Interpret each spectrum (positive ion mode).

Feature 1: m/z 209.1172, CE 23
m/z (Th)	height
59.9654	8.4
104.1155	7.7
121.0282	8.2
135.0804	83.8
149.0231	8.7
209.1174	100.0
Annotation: Ion formula C12H17O3+; adduct and structure open. Elutes at 10 s.

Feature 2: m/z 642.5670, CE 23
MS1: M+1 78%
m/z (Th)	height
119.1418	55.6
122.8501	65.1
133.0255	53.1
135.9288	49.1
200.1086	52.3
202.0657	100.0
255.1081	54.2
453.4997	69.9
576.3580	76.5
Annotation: Unassigned. Elutes at 14 s.

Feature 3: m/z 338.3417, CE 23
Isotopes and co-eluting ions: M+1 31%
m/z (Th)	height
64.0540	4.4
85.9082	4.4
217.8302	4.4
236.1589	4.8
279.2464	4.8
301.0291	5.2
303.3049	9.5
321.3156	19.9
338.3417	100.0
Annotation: Ion formula C22H44NO+; adduct and structure open. Elutes at 21 s.

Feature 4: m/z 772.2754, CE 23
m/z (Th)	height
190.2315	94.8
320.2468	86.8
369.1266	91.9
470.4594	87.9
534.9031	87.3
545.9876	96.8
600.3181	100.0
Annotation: Unassigned. Elutes at 22 s.

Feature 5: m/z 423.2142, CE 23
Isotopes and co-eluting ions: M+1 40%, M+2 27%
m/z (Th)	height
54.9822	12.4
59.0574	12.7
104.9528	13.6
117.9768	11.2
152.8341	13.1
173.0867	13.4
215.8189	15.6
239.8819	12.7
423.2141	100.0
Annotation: No confident match or formula. Elutes at 27 s.

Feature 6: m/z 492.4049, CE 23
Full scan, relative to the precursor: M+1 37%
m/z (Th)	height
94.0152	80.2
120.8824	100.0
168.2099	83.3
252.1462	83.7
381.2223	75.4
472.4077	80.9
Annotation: No annotation. Elutes at 28 s.

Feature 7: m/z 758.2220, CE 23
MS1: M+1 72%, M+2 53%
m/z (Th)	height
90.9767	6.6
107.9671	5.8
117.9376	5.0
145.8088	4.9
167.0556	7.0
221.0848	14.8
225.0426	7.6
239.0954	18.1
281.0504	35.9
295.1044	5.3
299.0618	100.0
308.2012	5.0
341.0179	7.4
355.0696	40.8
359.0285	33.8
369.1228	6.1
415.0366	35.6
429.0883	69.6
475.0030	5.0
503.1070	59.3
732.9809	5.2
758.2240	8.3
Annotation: Unassigned. Elutes at 31 s.

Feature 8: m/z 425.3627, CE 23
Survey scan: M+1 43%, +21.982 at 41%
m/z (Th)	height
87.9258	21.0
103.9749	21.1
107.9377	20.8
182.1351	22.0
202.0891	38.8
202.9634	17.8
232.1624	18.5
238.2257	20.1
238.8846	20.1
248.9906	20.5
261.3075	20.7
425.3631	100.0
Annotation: Unknown. Elutes at 46 s.

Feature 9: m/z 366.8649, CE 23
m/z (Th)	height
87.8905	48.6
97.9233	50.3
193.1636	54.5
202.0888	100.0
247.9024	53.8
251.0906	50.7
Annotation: Not annotated. Elutes at 51 s.

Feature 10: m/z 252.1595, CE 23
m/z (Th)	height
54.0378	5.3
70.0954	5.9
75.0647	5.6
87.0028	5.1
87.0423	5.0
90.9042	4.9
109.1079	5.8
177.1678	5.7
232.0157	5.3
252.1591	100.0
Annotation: No confident match or formula. Elutes at 54 s.

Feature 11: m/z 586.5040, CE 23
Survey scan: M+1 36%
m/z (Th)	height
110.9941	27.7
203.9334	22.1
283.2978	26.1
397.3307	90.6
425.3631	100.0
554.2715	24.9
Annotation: Ion formula C34H68NO6+; adduct and structure open. Class: Glycerolipids. Elutes at 61 s.

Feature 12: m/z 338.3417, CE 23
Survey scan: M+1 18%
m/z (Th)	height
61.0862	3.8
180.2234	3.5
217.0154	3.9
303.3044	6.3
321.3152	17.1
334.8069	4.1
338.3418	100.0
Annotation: Ion formula C22H44NO+; adduct and structure open. Elutes at 64 s.

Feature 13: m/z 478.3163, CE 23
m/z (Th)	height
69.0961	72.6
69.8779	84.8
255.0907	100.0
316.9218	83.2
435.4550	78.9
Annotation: No confident match or formula. Elutes at 66 s.

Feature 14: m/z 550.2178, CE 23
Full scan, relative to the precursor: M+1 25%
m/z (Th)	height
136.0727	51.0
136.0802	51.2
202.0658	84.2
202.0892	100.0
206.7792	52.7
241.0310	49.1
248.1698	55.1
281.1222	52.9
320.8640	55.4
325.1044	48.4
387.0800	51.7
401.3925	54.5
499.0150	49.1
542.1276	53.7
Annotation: No annotation. Elutes at 70 s.

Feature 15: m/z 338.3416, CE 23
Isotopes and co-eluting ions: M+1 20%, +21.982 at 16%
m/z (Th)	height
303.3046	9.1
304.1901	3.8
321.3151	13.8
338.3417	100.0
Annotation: Ion formula C22H44NO+; adduct and structure open. Elutes at 74 s.

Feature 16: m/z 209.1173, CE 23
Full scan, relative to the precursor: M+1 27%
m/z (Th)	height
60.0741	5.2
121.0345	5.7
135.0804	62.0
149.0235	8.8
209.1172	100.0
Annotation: Ion formula C12H17O3+; adduct and structure open. Elutes at 75 s.

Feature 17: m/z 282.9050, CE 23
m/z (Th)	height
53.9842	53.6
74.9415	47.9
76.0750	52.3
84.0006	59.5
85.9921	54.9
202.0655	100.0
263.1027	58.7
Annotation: Unassigned. Elutes at 76 s.

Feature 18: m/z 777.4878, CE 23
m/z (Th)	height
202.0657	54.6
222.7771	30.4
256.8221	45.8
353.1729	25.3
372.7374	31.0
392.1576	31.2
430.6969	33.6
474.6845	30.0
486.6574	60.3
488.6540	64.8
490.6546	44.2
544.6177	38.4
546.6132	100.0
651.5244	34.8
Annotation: Not annotated. Elutes at 86 s.

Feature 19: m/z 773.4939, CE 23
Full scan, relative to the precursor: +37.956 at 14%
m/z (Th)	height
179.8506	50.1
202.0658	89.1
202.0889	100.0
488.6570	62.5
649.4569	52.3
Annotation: Unassigned. Elutes at 92 s.

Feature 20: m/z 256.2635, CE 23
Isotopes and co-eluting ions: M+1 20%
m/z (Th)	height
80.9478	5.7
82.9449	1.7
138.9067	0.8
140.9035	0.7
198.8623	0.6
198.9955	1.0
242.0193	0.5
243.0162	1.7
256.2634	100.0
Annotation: Unknown. Elutes at 98 s.

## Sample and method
Organism: Homo sapiens
Instrument: Thermo Orbitrap Exploris 240
Sample metadata: material: cultured fibroblast cells; time: 72 hours post infection; treatment: HCMV infection (TB40/E-GFP); strain: HFF-hTERT fibroblasts; chromatography: Reversed phase; Phenomenex Kinetex C18 (100 x 2.1mm,2.6um)
Data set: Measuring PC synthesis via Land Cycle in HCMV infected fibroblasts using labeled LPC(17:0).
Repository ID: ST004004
